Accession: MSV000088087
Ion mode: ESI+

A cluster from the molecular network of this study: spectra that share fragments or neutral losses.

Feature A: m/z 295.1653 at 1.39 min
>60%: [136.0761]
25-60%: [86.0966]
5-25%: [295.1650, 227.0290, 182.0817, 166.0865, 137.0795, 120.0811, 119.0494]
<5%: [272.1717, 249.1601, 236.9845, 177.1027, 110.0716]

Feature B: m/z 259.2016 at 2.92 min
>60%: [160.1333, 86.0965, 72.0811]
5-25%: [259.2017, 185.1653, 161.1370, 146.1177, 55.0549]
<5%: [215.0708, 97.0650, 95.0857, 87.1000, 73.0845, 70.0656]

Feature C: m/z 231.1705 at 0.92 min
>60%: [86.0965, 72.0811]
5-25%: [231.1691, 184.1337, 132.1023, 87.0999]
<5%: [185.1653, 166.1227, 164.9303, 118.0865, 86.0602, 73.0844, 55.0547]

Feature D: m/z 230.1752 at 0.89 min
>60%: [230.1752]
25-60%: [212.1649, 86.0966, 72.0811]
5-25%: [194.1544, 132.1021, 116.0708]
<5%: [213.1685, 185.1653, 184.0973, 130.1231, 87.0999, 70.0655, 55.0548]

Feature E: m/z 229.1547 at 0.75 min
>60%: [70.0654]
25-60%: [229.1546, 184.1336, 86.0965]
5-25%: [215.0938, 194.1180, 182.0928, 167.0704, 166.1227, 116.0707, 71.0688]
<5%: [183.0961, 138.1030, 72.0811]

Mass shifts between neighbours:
C vs D: delta m/z 0.9952, +N -CH
C vs E: delta m/z 2.0158, +H2
A vs C: delta m/z 63.9948, +C4O
B vs C: delta m/z 28.0312, +C2H4

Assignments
C: Tentative: ValylIsoleucine (C11H22N2O3, [M+H]+), CCC(C)C(NC(=O)C(N)C(C)C)C(=O)O, or a close isomer. Could also be Leucylvaline (CC(C)CC(N)C(=O)NC(C(=O)O)C(C)C).
D: Peaks explained: 212.1649 C12H22NO2+, 86.0966 C5H12N+, 72.0811 C4H10N+. Ion C12H24NO3+, likely [M+H]+ of C12H23NO3; structure open. Class: Carboxylic acids and derivatives.
E: Main product ions: 184.1336 C10H18NO2+, 166.1227 C10H16NO+, 86.0965 C5H12N+, 70.0654 C4H8N+. Ion C11H21N2O3+, likely [M+H]+ of C11H20N2O3; structure open. Class: Carboxylic acids and derivatives.
A: Assigned ions: 166.0865 C9H12NO2+, 136.0761 C8H10NO+, 120.0811 C8H10N+, 86.0966 C5H12N+. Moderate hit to H-Tyr-Leu-OH, CC(C)CC(NC(=O)C(N)Cc1ccc(O)cc1)C(=O)O; C15H22N2O4 as [M+H]+. The formula is firmer than the structure.
B: Ion C13H27N2O3+, likely [M+H]+ of C13H26N2O3; structure open.
